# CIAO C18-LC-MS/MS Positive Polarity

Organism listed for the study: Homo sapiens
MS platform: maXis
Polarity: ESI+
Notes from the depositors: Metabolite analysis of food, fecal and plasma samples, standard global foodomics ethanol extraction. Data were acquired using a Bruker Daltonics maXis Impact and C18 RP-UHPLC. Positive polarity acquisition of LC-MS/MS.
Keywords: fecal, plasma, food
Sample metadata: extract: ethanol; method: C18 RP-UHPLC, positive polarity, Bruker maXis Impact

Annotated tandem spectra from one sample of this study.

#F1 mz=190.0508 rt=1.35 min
163.060:9 162.056:74[C9H8NO2+ loss of CO] 145.048:7 144.045:100[C9H6NO+ loss of CH2O2] 117.055:6 116.051:42[C8H6N+ loss of C2H2O3] 89.040:15[C7H5+ loss of C3H3NO3]
[M+H]+, C10H7NO3, O=C(O)c1cc(O)c2ccccc2n1, Kynurenic acid [level 2]. Belongs to Quinolines and derivatives.

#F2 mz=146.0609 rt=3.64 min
144.047:5 118.066:34[C8H8N+ loss of CO] 117.058:65[C8H7N+•] 104.013:6 92.058:13 91.055:100[C7H7+ loss of C2HNO] 84.963:6
Ion formula C9H8NO+; adduct and structure open. (p = 1.00)

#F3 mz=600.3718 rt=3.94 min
511.323:12 483.327:9 412.256:10 398.242:10[C18H32N5O5+] 370.243:9[C12H32N7O6+] 341.216:12[C11H29N6O6+] 341.159:8[C13H21N6O5+] 329.156:9 313.224:14[C13H27N7O2+•] 310.214:6[C16H28N3O3+] 299.172:14 243.153:12 242.151:88[C11H20N3O3+] 239.175:8 228.136:18[C10H18N3O3+] 209.078:9 203.140:8[C9H19N2O3+] 172.116:11 171.114:100[C8H15N2O2+] 144.124:6 143.119:50[C7H15N2O+] 86.097:11[C5H12N+]
Likely formula C27H49N7O8 ([M+H]+, ion C27H50N7O8+). (p = 0.91)

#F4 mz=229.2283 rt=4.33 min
229.230:11[C13H29N2O+ (precursor)] 212.201:19[C13H26NO+ loss of NH3] 157.020:4 153.093:6 151.112:5 149.096:6 144.138:6[C8H18NO+ loss of C5H11N] 135.079:4 127.112:6[C8H15O+ loss of C5H14N2] 123.082:25 121.103:7 119.089:5 109.101:5[C8H13+ loss of C5H16N2O] 105.071:9[C8H9+ loss of C5H20N2O] 98.976:5 97.064:5 88.077:4[C4H10NO+ loss of C9H19N] 86.098:100[C5H12N+ loss of C8H17NO] 81.071:4[C6H9+ loss of C7H20N2O] 79.055:5[C6H7+ loss of C7H22N2O]
Likely formula C13H28N2O ([M+H]+, ion C13H29N2O+). (p = 0.99)

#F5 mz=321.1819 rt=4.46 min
285.160:3 275.177:8[C16H23N2O2+ loss of CH2O2] 261.161:7[C15H21N2O2+ loss of C2H4O2] 233.165:10[C14H21N2O+ loss of C3H4O3] 196.098:21[C10H14NO3+ loss of C7H11NO] 179.089:4 178.087:36[C10H12NO2+ loss of C7H13NO2] 169.107:6 168.103:72[C9H14NO2+ loss of C8H11NO2] 166.087:2 151.096:9 150.092:100[C9H12NO+ loss of C8H13NO3] 148.078:4[C9H10NO+ loss of C8H15NO3] 137.080:6 136.077:71[C8H10NO+ loss of C9H15NO3] 134.097:5[C9H12N+ loss of C8H13NO4] 132.081:2 126.092:30[C7H12NO+ loss of C10H13NO3] 122.097:4[C8H12N+ loss of C9H13NO4] 109.085:6 108.082:81[C7H10N+] 83.087:17[C6H11+]
Likely formula C17H24N2O4 ([M+H]+, ion C17H25N2O4+). (p = 0.91)

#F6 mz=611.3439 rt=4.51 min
611.343:6[C33H47N4O7+ (precursor)] 595.337:4 594.338:24 593.333:57 486.259:3 470.258:7 469.255:34 468.250:100[C26H34N3O5+ loss of C7H13NO2] 466.235:2 450.239:2 361.178:2 345.178:11 344.175:45[C19H24N2O4+•] 343.166:19[C19H23N2O4+] 331.166:2 329.152:8[C18H21N2O4+] 302.162:3 301.156:14[C17H21N2O3+] 289.158:3 194.082:3 180.103:5[C10H14NO2+]
Likely formula C33H46N4O7 ([M+H]+, ion C33H47N4O7+). Class: Tetrapyrroles and derivatives. (p = 0.99).
Possible structures for C33H46N4O7 [M+H]+ (probability): CCC1C(C=C2NC(Cc3[nH]c(CC4NC(=O)C(C(C)O)=C4C)c(C)c3CCC(=O)O)=C(CCC(=O)O)C2C)NC(=O)C1C 0.06 | CC=C1C(O)NC(Cc2[nH]c(C=c3[nH]c(=C(O)C4NC(=O)C(C)C4CC)c(C)c3CCC(=O)O)c(CCC(=O)O)c2C)C1C 0.06 | none of these 0.88

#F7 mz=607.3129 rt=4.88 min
482.229:14[C26H32N3O6+ loss of C7H11NO] 345.148:6[C18H21N2O5+] 329.155:7[C23H21O2+] 319.158:6 318.154:12 317.151:100[C17H21N2O4+] 315.133:19[C12H19N4O6+] 303.172:42[C17H23N2O3+] 302.157:7 301.155:38[C14H23NO6+•] 295.151:6 255.122:12 211.095:9 197.080:13 195.099:7 182.083:6[C9H12NO3+] 181.108:10 181.086:9 180.103:94[C10H14NO2+] 137.057:9 124.079:8 123.043:11
Likely formula C33H42N4O7 ([M+H]+, ion C33H43N4O7+). Class: Tetrapyrroles and derivatives. (p = 0.91).
Possible structures for C33H42N4O7 [M+H]+ (probability): C=CC1=C(C)C(Cc2[nH]c(Cc3[nH]c(C=C4NC(=O)C(C)C4CC)c(C)c3CCC(=O)O)c(CC(O)C(=O)O)c2C)NC1=O 0.08 | C=CC1=C(C)C(Cc2[nH]c(Cc3[nH]c(C=C4NC(=O)C(C)C4CCO)c(C)c3CCC(=O)O)c(CCC(=O)O)c2C)NC1=O 0.04 | C=CC1=C(C)C(Cc2[nH]c(Cc3[nH]c(C=C4NC(=O)C(C)C4C(C)O)c(C)c3CCC(=O)O)c(CCC(=O)O)c2C)NC1=O 0.04 | CC=C1C(=O)NC(Cc2[nH]c(Cc3[nH]c(C=C4NC(=O)C(C)C4CC)c(C)c3CCC(=O)O)c(CCC(=O)O)c2C)C1=CO 0.03 | none of these 0.81

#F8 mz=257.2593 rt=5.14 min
257.259:12[C15H33N2O+ (precursor)] 240.234:27[C15H30NO+ loss of NH3] 172.171:9[C10H22NO+ loss of C5H11N] 171.034:5 157.017:6 155.144:24[C10H19O+ loss of C5H14N2] 145.103:5 139.113:5[C9H15O+ loss of C6H18N2] 139.077:14 137.099:15 135.082:7 133.103:7[C10H13+ loss of C5H20N2O] 123.081:16 121.101:6 111.081:8[C7H11O+ loss of C8H22N2] 109.101:11 109.066:10[C7H9O+ loss of C8H24N2] 95.087:17[C7H11+ loss of C8H22N2O] 86.098:100[C5H12N+ loss of C10H21NO] 85.103:8 81.069:9 69.072:8
Likely formula C15H32N2O ([M+H]+, ion C15H33N2O+). (p = 0.98)
